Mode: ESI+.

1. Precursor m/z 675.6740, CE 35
81.0694:5[C6H9+] 83.0850:9[C6H11+] 95.0849:6[C7H11+] 97.1005:10[C7H13+] 109.1005:5[C8H13+] 121.1005:4[C9H13+] 135.1161:5[C10H15+] 303.3033:8[C22H39+] 321.3139:19[C22H41O+] 338.3404:100[C22H44NO+]
What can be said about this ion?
Composition C44H87N2O2+; not identified further. Likely class: Fatty Acyls. (p = 0.99). Retention time: 1.7 min.

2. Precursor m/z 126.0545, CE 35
53.0383:10[C4H5+ loss of C2H3NO2] 54.0335:4[C3H4N+ loss of C3H4O2] 56.0491:7[C3H6N+ loss of C3H2O2] 70.0647:4[C4H8N+ loss of C2O2] 71.0124:7[C3H3O2+ loss of C3H5N] 80.0490:6[C5H6N+ loss of CH2O2] 81.0331:6[C5H5O+ loss of CH3NO] 108.0438:4[C6H6NO+ loss of H2O] 109.0277:3[C6H5O2+ loss of NH3] 126.0544:100[C6H8NO2+ precursor]
What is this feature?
Ion C6H8NO2+, likely [M+H]+ of C6H7NO2; structure open. (p = 0.99). Retention time: 1.8 min.
Candidates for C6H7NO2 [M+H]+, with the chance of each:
2-methyl-4H-1,4-oxazepin-5-one, CC1=CNC(=O)C=CO1, p=6%
Cc1occc(=O)c1N (in silico), p=4%
Cc1c(N)occc1=O (in silico), p=3%
other, p=87%

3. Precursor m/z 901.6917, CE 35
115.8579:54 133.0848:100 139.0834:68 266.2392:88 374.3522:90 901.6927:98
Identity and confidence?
Unassigned. Retention time: 1.8 min.

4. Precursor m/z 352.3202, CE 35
67.0538:47[C5H7+] 71.0851:32[C5H11+] 81.0694:66[C6H9+] 89.0592:60 95.0850:74[C7H11+] 109.1006:31[C8H13+] 133.0854:33 185.1526:26[C11H21O2+ loss of C11H21N] 195.1221:51 335.2935:100[C22H39O2+ loss of NH3]
Best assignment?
Composition C22H42NO2+; not identified further. (p = 0.93). Retention time: 1.8 min.

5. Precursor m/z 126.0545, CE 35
53.0383:8[C4H5+ loss of C2H3NO2] 54.0335:4[C3H4N+ loss of C3H4O2] 55.0539:3[C4H7+ loss of C2HNO2] 56.0492:6[C3H6N+ loss of C3H2O2] 70.0647:2[C4H8N+ loss of C2O2] 71.0124:7[C3H3O2+ loss of C3H5N] 80.0490:4[C5H6N+ loss of CH2O2] 81.0330:6[C5H5O+ loss of CH3NO] 108.0439:4[C6H6NO+ loss of H2O] 126.0544:100[C6H8NO2+ precursor]
Which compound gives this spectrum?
Ion C6H8NO2+, likely [M+H]+ of C6H7NO2; structure open. (p = 0.99). Retention time: 1.8 min.
Candidates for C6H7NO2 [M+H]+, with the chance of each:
2-methyl-4H-1,4-oxazepin-5-one, CC1=CNC(=O)C=CO1, p=6%
Cc1occc(=O)c1N (in silico), p=4%
Cc1c(N)occc1=O (in silico), p=3%
other, p=87%

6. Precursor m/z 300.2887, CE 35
57.0695:22[C4H9+] 62.0597:100[C2H8NO+] 69.0695:5[C5H9+] 81.0694:7[C6H9+] 85.1008:4[C6H13+] 89.0592:12 95.0851:6[C7H11+] 282.2781:10[C18H36NO+ loss of H2O] 283.2623:15[C18H35O2+ loss of NH3] 300.2888:14[C18H38NO2+ precursor]
Annotation?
Neutral formula C18H37NO2 ([M+H]+); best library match Palmitoylethanolamide, SMILES C(CO)NC(=O)CCCCCCCCCCCCCCC. Lipid shorthand: NAE 16:0. Chain isomers are possible. Compound class: Organic acids and derivatives / Carboximidic acids and derivatives. Retention time: 1.8 min.

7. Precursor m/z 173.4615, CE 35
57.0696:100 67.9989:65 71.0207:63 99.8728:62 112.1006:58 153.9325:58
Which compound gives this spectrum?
Unknown. Retention time: 1.9 min.

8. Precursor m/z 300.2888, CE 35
62.0597:91[C2H8NO+] 69.9643:36 81.0694:42[C6H9+] 89.0592:100 109.1003:41[C8H13+ loss of C10H25NO2] 133.0855:84 160.1540:42 191.9280:29 283.1739:65
Which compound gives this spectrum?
[M+H]+ of NAE 16:0, C18H37NO2 (rule-based lipid annotation). Branching and the place of the chain on the backbone are not determined. Retention time: 1.9 min.

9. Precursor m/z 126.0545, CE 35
53.0383:10[C4H5+ loss of C2H3NO2] 54.0335:4[C3H4N+ loss of C3H4O2] 56.0491:7[C3H6N+ loss of C3H2O2] 57.0331:3[C3H5O+ loss of C3H3NO] 70.0647:3[C4H8N+ loss of C2O2] 71.0124:6[C3H3O2+ loss of C3H5N] 80.0491:4[C5H6N+ loss of CH2O2] 81.0331:5[C5H5O+ loss of CH3NO] 108.0439:6[C6H6NO+ loss of H2O] 126.0544:100[C6H8NO2+ precursor]
Which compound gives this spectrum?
Ion C6H8NO2+, likely [M+H]+ of C6H7NO2; structure open. (p = 0.99). Retention time: 1.9 min.
Candidates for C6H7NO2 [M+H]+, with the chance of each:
2-methyl-4H-1,4-oxazepin-5-one, CC1=CNC(=O)C=CO1, p=6%
Cc1occc(=O)c1N (in silico), p=4%
Cc1c(N)occc1=O (in silico), p=3%
other, p=87%

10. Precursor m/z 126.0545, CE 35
53.0383:8[C4H5+ loss of C2H3NO2] 54.0335:4[C3H4N+ loss of C3H4O2] 56.0491:8[C3H6N+ loss of C3H2O2] 70.0647:4[C4H8N+ loss of C2O2] 71.0124:7[C3H3O2+ loss of C3H5N] 80.0490:4[C5H6N+ loss of CH2O2] 81.0330:4[C5H5O+ loss of CH3NO] 108.0438:4[C6H6NO+ loss of H2O] 109.0277:3[C6H5O2+ loss of NH3] 126.0543:100[C6H8NO2+ precursor]
Annotation?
Ion C6H8NO2+, likely [M+H]+ of C6H7NO2; structure open. (p = 0.99). Retention time: 1.9 min.
Candidates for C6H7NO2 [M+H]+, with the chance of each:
2-methyl-4H-1,4-oxazepin-5-one, CC1=CNC(=O)C=CO1, p=6%
Cc1occc(=O)c1N (in silico), p=4%
Cc1c(N)occc1=O (in silico), p=3%
other, p=87%

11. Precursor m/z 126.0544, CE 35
53.0383:10[C4H5+ loss of C2H3NO2] 54.0335:4[C3H4N+ loss of C3H4O2] 56.0492:7[C3H6N+ loss of C3H2O2] 70.0648:4[C4H8N+ loss of C2O2] 71.0124:7[C3H3O2+ loss of C3H5N] 80.0491:4[C5H6N+ loss of CH2O2] 81.0331:6[C5H5O+ loss of CH3NO] 108.0439:5[C6H6NO+ loss of H2O] 109.0280:3[C6H5O2+ loss of NH3] 126.0544:100[C6H8NO2+ precursor]
Which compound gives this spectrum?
Ion C6H8NO2+, likely [M+H]+ of C6H7NO2; structure open. (p = 0.99). Retention time: 2.0 min.
Candidates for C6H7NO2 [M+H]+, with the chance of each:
2-methyl-4H-1,4-oxazepin-5-one, CC1=CNC(=O)C=CO1, p=6%
Cc1occc(=O)c1N (in silico), p=4%
Cc1c(N)occc1=O (in silico), p=3%
other, p=87%

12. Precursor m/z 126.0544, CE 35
53.0382:8[C4H5+ loss of C2H3NO2] 54.0335:5[C3H4N+ loss of C3H4O2] 56.0491:7[C3H6N+ loss of C3H2O2] 70.0648:3[C4H8N+ loss of C2O2] 71.0124:8[C3H3O2+ loss of C3H5N] 80.0490:5[C5H6N+ loss of CH2O2] 81.0330:5[C5H5O+ loss of CH3NO] 108.0438:4[C6H6NO+ loss of H2O] 109.0278:3[C6H5O2+ loss of NH3] 126.0543:100[C6H8NO2+ precursor]
Identity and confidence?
Ion C6H8NO2+, likely [M+H]+ of C6H7NO2; structure open. (p = 0.99). Retention time: 2.0 min.
Candidates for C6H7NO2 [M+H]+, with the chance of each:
2-methyl-4H-1,4-oxazepin-5-one, CC1=CNC(=O)C=CO1, p=6%
Cc1occc(=O)c1N (in silico), p=4%
Cc1c(N)occc1=O (in silico), p=3%
other, p=87%

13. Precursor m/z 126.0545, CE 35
53.0383:9[C4H5+ loss of C2H3NO2] 54.0335:3[C3H4N+ loss of C3H4O2] 55.0539:4[C4H7+ loss of C2HNO2] 56.0491:7[C3H6N+ loss of C3H2O2] 70.0647:3[C4H8N+ loss of C2O2] 71.0124:5[C3H3O2+ loss of C3H5N] 80.0491:5[C5H6N+ loss of CH2O2] 81.0330:7[C5H5O+ loss of CH3NO] 108.0438:4[C6H6NO+ loss of H2O] 126.0543:100[C6H8NO2+ precursor]
What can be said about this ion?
Ion C6H8NO2+, likely [M+H]+ of C6H7NO2; structure open. (p = 0.99). Retention time: 2.1 min.
Candidates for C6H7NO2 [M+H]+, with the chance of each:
2-methyl-4H-1,4-oxazepin-5-one, CC1=CNC(=O)C=CO1, p=6%
Cc1occc(=O)c1N (in silico), p=4%
Cc1c(N)occc1=O (in silico), p=3%
other, p=87%

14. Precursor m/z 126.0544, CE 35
53.0383:7[C4H5+ loss of C2H3NO2] 54.0335:3[C3H4N+ loss of C3H4O2] 56.0491:4[C3H6N+ loss of C3H2O2] 70.0647:3[C4H8N+ loss of C2O2] 71.0123:4[C3H3O2+ loss of C3H5N] 80.0490:6[C5H6N+ loss of CH2O2] 81.0331:5[C5H5O+ loss of CH3NO] 98.0595:3[C5H8NO+ loss of CO] 109.0278:3[C6H5O2+ loss of NH3] 126.0543:100[C6H8NO2+ precursor]
What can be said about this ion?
Ion C6H8NO2+, likely [M+H]+ of C6H7NO2; structure open. (p = 0.99). Retention time: 2.1 min.
Candidates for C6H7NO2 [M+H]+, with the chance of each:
2-methyl-4H-1,4-oxazepin-5-one, CC1=CNC(=O)C=CO1, p=6%
Cc1occc(=O)c1N (in silico), p=4%
Cc1c(N)occc1=O (in silico), p=3%
other, p=87%

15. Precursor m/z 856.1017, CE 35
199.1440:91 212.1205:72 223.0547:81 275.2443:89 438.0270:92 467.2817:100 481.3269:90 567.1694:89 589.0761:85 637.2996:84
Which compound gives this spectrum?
Not annotated. Retention time: 2.2 min.

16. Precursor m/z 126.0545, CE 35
53.0383:9[C4H5+ loss of C2H3NO2] 54.0335:4[C3H4N+ loss of C3H4O2] 55.0539:3[C4H7+ loss of C2HNO2] 56.0492:6[C3H6N+ loss of C3H2O2] 70.0647:5[C4H8N+ loss of C2O2] 71.0124:7[C3H3O2+ loss of C3H5N] 80.0490:4[C5H6N+ loss of CH2O2] 81.0331:6[C5H5O+ loss of CH3NO] 108.0438:4[C6H6NO+ loss of H2O] 126.0544:100[C6H8NO2+ precursor]
What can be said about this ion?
Ion C6H8NO2+, likely [M+H]+ of C6H7NO2; structure open. (p = 0.99). Retention time: 2.2 min.
Candidates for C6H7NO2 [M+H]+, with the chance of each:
2-methyl-4H-1,4-oxazepin-5-one, CC1=CNC(=O)C=CO1, p=6%
Cc1occc(=O)c1N (in silico), p=4%
Cc1c(N)occc1=O (in silico), p=3%
other, p=87%

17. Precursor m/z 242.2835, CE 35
54.9928:3 57.0695:24[C4H9+ loss of C12H27N] 57.9395:4 70.0648:4 71.0851:19[C5H11+ loss of C11H25N] 96.0339:3 99.0631:3 130.1583:6[C8H20N+ loss of C8H16] 237.2530:4 242.2834:100[C16H36N+ precursor]
Annotation?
Composition C16H36N+; not identified further. Likely class: Organonitrogen compounds. (p = 1.00). Retention time: 2.2 min.

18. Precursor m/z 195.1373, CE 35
67.0538:17[C5H7+ loss of C7H12O2] 79.0539:13[C6H7+ loss of C6H12O2] 80.0869:10 82.0190:14 85.0643:17[C5H9O+ loss of C7H10O] 89.0592:100 93.0695:12[C7H9+ loss of C5H10O2] 118.9732:11 149.1068:37 188.1612:11
Best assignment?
Composition C12H19O2+; not identified further. (p = 1.00). Retention time: 2.2 min.
Candidates, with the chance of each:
Dodecanedioic acid, O=C(O)CCCCCCCCCCC(=O)O as [M+H-2H2O]+, p=30%
2-(3-tricyclo[5.2.1.02,6]dec-8-enyloxy)ethanol, OCCOC1CCC2C3C=CC(C3)C12 as [M+H]+, p=4%
other, p=66%

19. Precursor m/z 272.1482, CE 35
81.0330:62[C5H5O+ loss of C8H17NO4] 86.0961:57[C5H12N+ loss of C8H10O5] 95.0849:80[C7H11+ loss of C6H11NO5] 96.0439:90[C5H6NO+ loss of C8H16O4] 114.0544:100[C5H8NO2+ loss of C8H14O3] 156.0649:91[C7H10NO3+ loss of C6H12O2] 193.1214:57[C12H17O2+ loss of CH5NO3] 218.1167:69[C13H16NO2+ loss of 3 H2O] 236.1275:99[C13H18NO3+ loss of 2 H2O] 254.1376:59[C13H20NO4+ loss of H2O]
What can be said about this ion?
Ion C13H22NO5+, likely [M+H]+ of C13H21NO5; structure open. (p = 0.94). Retention time: 2.2 min.

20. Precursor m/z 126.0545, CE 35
53.0382:10[C4H5+ loss of C2H3NO2] 54.0335:3[C3H4N+ loss of C3H4O2] 55.0539:4[C4H7+ loss of C2HNO2] 56.0492:7[C3H6N+ loss of C3H2O2] 70.0648:5[C4H8N+ loss of C2O2] 71.0124:7[C3H3O2+ loss of C3H5N] 80.0491:6[C5H6N+ loss of CH2O2] 81.0331:4[C5H5O+ loss of CH3NO] 108.0438:6[C6H6NO+ loss of H2O] 126.0544:100[C6H8NO2+ precursor]
Identity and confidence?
Composition C6H8NO2+; not identified further. (p = 1.00). Retention time: 2.2 min.

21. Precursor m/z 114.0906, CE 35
55.0176:3[C3H3O+ loss of C3H9N] 55.0539:8[C4H7+ loss of C2H5NO] 58.0286:3[C2H4NO+ loss of C4H8] 69.0695:9[C5H9+ loss of CH3NO] 70.0647:6[C4H8N+ loss of C2H4O] 72.0803:11[C4H10N+ loss of C2H2O] 79.0538:9[C6H7+ loss of H2O + NH3] 96.0802:8[C6H10N+ loss of H2O] 97.0643:3[C6H9O+ loss of NH3] 114.0908:100[C6H12NO+ precursor]
Identity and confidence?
Composition C6H12NO+; not identified further. (p = 1.00). Retention time: 2.3 min.

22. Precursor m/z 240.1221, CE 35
112.0387:6[C5H6NO2+ loss of C7H12O2] 140.0336:7[C6H6NO3+ loss of C6H12O] 141.0416:6 142.0492:100[C6H8NO3+ loss of C6H10O] 240.1221:23[C12H18NO4+ precursor]
Best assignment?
Neutral formula C12H17NO4 ([M+H]+); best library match Dihydroisoflavipucine, SMILES Cc1cc2c(c(=O)[nH]1)OC(C(O)CC(C)C)O2. Regioisomers cannot be ruled out by MS2. Class: Organoheterocyclic compounds / Pyridines and derivatives. Retention time: 2.3 min.

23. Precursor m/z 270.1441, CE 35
70.0647:47[C4H8N+] 72.0803:87[C4H10N+ loss of C8H10N2O4] 98.0595:7[C5H8NO+ loss of C7H12N2O3] 114.0543:15[C5H8NO2+ loss of C7H12N2O2] 129.1016:100[C6H13N2O+ loss of C6H7NO3] 140.8409:5 192.1513:6
What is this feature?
Ion C12H20N3O4+, likely [M+H]+ of C12H19N3O4; structure open. (p = 0.94). Retention time: 2.3 min.

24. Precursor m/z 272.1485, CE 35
95.0850:77[C7H11+ loss of C6H11NO5] 96.0439:58[C5H6NO+ loss of C8H16O4] 114.0544:83[C5H8NO2+ loss of C8H14O3] 123.0799:45[C8H11O+ loss of C5H11NO4] 128.0700:60[C6H10NO2+ loss of C7H12O3] 156.0649:100[C7H10NO3+ loss of C6H12O2] 193.1218:46[C12H17O2+ loss of CH5NO3] 218.1167:47[C13H16NO2+ loss of 3 H2O] 236.1272:95[C13H18NO3+ loss of 2 H2O] 254.1377:53[C13H20NO4+ loss of H2O]
Which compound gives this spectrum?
Ion C13H22NO5+, likely [M+H]+ of C13H21NO5; structure open. (p = 0.95). Retention time: 2.3 min.

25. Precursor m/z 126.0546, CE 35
53.0383:11[C4H5+ loss of C2H3NO2] 54.0335:4[C3H4N+ loss of C3H4O2] 55.0539:4[C4H7+ loss of C2HNO2] 56.0492:7[C3H6N+ loss of C3H2O2] 70.0648:4[C4H8N+ loss of C2O2] 71.0123:7[C3H3O2+ loss of C3H5N] 80.0491:5[C5H6N+ loss of CH2O2] 81.0330:7[C5H5O+ loss of CH3NO] 108.0438:5[C6H6NO+ loss of H2O] 126.0544:100[C6H8NO2+ precursor]
Annotation?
Composition C6H8NO2+; not identified further. (p = 1.00). Retention time: 2.3 min.

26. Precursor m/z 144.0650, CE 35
56.0492:100[C3H6N+ loss of C3H4O3] 70.0648:8[C4H8N+ loss of C2H2O3] 82.0647:12[C5H8N+ loss of CH2O3] 84.0440:22[C4H6NO+ loss of C2H4O2] 94.0281:11[C5H4NO+ loss of CH6O2] 94.1075:6 119.1321:6 126.0548:12[C6H8NO2+ loss of H2O] 130.0492:19[C5H8NO3+ loss of CH2] 144.0650:34[C6H10NO3+ precursor]
Annotation?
Composition C6H10NO3+; not identified further. (p = 1.00). Retention time: 2.3 min.

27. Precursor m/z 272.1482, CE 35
81.0331:47[C5H5O+ loss of C8H17NO4] 95.0851:37[C7H11+ loss of C6H11NO5] 96.0439:46[C5H6NO+ loss of C8H16O4] 114.0545:94[C5H8NO2+ loss of C8H14O3] 123.0800:65[C8H11O+ loss of C5H11NO4] 128.0701:90[C6H10NO2+ loss of C7H12O3] 152.0701:40[C8H10NO2+ loss of C5H12O3] 193.1219:56[C12H17O2+ loss of CH5NO3] 236.1275:100[C13H18NO3+ loss of 2 H2O] 272.1488:55[C13H22NO5+ precursor]
Annotation?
Ion C13H22NO5+, likely [M+H]+ of C13H21NO5; structure open. (p = 0.79). Retention time: 2.3 min.

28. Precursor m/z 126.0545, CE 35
53.0383:9[C4H5+ loss of C2H3NO2] 54.0335:4[C3H4N+ loss of C3H4O2] 55.0539:3[C4H7+ loss of C2HNO2] 56.0491:7[C3H6N+ loss of C3H2O2] 70.0648:4[C4H8N+ loss of C2O2] 71.0124:7[C3H3O2+ loss of C3H5N] 80.0491:5[C5H6N+ loss of CH2O2] 81.0331:5[C5H5O+ loss of CH3NO] 108.0438:6[C6H6NO+ loss of H2O] 126.0544:100[C6H8NO2+ precursor]
What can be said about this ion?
Ion C6H8NO2+, likely [M+H]+ of C6H7NO2; structure open. (p = 0.99). Retention time: 2.4 min.
Candidates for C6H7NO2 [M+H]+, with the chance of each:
2-methyl-4H-1,4-oxazepin-5-one, CC1=CNC(=O)C=CO1, p=6%
Cc1occc(=O)c1N (in silico), p=4%
Cc1c(N)occc1=O (in silico), p=3%
other, p=87%

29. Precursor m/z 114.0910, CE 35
55.0175:3[C3H3O+ loss of C3H9N] 55.0539:11[C4H7+ loss of C2H5NO] 67.0538:2[C5H7+ loss of CH5NO] 68.0491:2[C4H6N+ loss of C2H6O] 69.0695:14[C5H9+ loss of CH3NO] 72.0804:2[C4H10N+ loss of C2H2O] 79.0538:15[C6H7+ loss of H2O + NH3] 96.0803:9[C6H10N+ loss of H2O] 97.0644:2[C6H9O+ loss of NH3] 114.0908:100[C6H12NO+ precursor]
What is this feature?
Composition C6H12NO+; not identified further. (p = 1.00). Retention time: 2.4 min.

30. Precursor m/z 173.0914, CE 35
58.8989:4 70.0648:100[C4H8N+ loss of C3H5NO3] 80.8952:4 82.0647:10[C5H8N+ loss of C2H5NO3] 84.0803:12[C5H10N+ loss of C2H3NO3] 98.0778:5 113.0705:17[C5H9N2O+ loss of C2H4O2] 117.0949:5 128.0700:79[C6H10NO2+ loss of CH3NO] 130.0856:13[C6H12NO2+ loss of HNCO]
What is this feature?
Ion C7H13N2O3+, likely [M+H]+ of C7H12N2O3; structure open. Likely class: Carboxylic acids and derivatives. (p = 0.94). Retention time: 2.4 min.
Candidates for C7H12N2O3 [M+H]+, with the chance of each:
methyl (2S)-1-carbamoylpyrrolidine-2-carboxylate, COC(=O)C1CCCN1C(N)=O, p=37%
other, p=63%

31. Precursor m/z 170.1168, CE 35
55.0539:64[C4H7+ loss of C5H9NO2] 92.0490:48[C6H6N+ loss of C3H10O2] 93.0569:100[C6H7N+•] 97.1011:49[C7H13+ loss of C2H3NO2] 107.0851:50[C8H11+ loss of CH5NO2] 170.1167:47[C9H16NO2+ precursor]
Identity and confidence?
Ion C9H16NO2+, likely [M+H]+ of C9H15NO2; structure open. (p = 0.91). Retention time: 2.4 min.
Candidates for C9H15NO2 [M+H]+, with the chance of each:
Diacetone acrylamide, C=CC(=O)NC(C)(C)CC(C)=O, p=46%
other, p=54%

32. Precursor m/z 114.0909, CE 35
53.9549:6 55.0539:9[C4H7+ loss of C2H5NO] 68.0492:7[C4H6N+ loss of C2H6O] 69.0696:13[C5H9+ loss of CH3NO] 72.0806:7[C4H10N+ loss of C2H2O] 79.0538:16[C6H7+ loss of H2O + NH3] 82.0020:6 91.0622:6 96.0804:12[C6H10N+ loss of H2O] 114.0908:100[C6H12NO+ precursor]
Best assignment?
Composition C6H12NO+; not identified further. (p = 1.00). Retention time: 2.4 min.

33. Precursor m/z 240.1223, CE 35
112.0388:9[C5H6NO2+ loss of C7H12O2] 140.0336:6[C6H6NO3+ loss of C6H12O] 141.0411:6 142.0492:100[C6H8NO3+ loss of C6H10O] 240.1220:18[C12H18NO4+ precursor]
Annotation?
Composition C12H18NO4+; not identified further. Likely class: Pyridines and derivatives. (p = 1.00). Retention time: 2.4 min.

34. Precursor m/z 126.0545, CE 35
53.0383:7[C4H5+ loss of C2H3NO2] 54.0335:4[C3H4N+ loss of C3H4O2] 56.0491:6[C3H6N+ loss of C3H2O2] 70.0647:3[C4H8N+ loss of C2O2] 71.0123:8[C3H3O2+ loss of C3H5N] 80.0490:5[C5H6N+ loss of CH2O2] 81.0330:7[C5H5O+ loss of CH3NO] 108.0439:4[C6H6NO+ loss of H2O] 109.0277:4[C6H5O2+ loss of NH3] 126.0543:100[C6H8NO2+ precursor]
What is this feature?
Ion C6H8NO2+, likely [M+H]+ of C6H7NO2; structure open. (p = 0.99). Retention time: 2.4 min.
Candidates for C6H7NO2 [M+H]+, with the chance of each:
2-methyl-4H-1,4-oxazepin-5-one, CC1=CNC(=O)C=CO1, p=6%
Cc1occc(=O)c1N (in silico), p=4%
Cc1c(N)occc1=O (in silico), p=3%
other, p=87%

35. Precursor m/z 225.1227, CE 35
84.0803:17[C5H10N+ loss of C6H7NO3] 86.0596:11[C4H8NO+ loss of C7H9NO2] 112.8464:8 153.1016:48[C8H13N2O+ loss of C3H4O2] 165.0004:9 179.1173:9[C10H15N2O+ loss of CH2O2] 192.1591:7 225.1224:100[C11H17N2O3+ precursor]
What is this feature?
Ion C11H17N2O3+, likely [M+H]+ of C11H16N2O3; structure open. (p = 0.71). Retention time: 2.5 min.

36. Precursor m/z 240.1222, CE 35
112.0387:7[C5H6NO2+ loss of C7H12O2] 140.0334:5[C6H6NO3+ loss of C6H12O] 142.0491:100[C6H8NO3+ loss of C6H10O] 240.1220:18[C12H18NO4+ precursor]
What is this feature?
Level 2: Dihydroisoflavipucine | C12H17NO4 | [M+H]+ | O1c2c(cc(C)[nH]c2=O)OC1C(O)CC(C)C Regioisomers cannot be ruled out by MS2. (Organoheterocyclic compounds / Pyridines and derivatives). Retention time: 2.5 min.

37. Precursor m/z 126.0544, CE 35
53.0383:6[C4H5+ loss of C2H3NO2] 54.0335:4[C3H4N+ loss of C3H4O2] 55.0539:3[C4H7+ loss of C2HNO2] 56.0491:5[C3H6N+ loss of C3H2O2] 70.0647:4[C4H8N+ loss of C2O2] 71.0124:6[C3H3O2+ loss of C3H5N] 80.0490:4[C5H6N+ loss of CH2O2] 81.0331:7[C5H5O+ loss of CH3NO] 108.0438:3[C6H6NO+ loss of H2O] 126.0544:100[C6H8NO2+ precursor]
Annotation?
Composition C6H8NO2+; not identified further. (p = 1.00). Retention time: 2.5 min.

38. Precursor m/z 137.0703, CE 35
61.9651:4 68.0491:7[C4H6N+ loss of C3H3NO] 95.0598:100[C5H7N2+ loss of C2H2O] 96.0439:14[C5H6NO+ loss of C2H3N] 137.0703:54[C7H9N2O+ precursor]
Which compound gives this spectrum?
Composition C7H9N2O+; not identified further. (p = 1.00). Retention time: 2.5 min.

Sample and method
Organism: Homo sapiens
Instrument: Obitrap ID-X Tribrid
Sample metadata: material: tibial bone; method: HILIC, positive ESI, metabolomics; decomposition stage: Skeletonised; time: 834 days post-mortem; clinical group: deceased body donor
Project: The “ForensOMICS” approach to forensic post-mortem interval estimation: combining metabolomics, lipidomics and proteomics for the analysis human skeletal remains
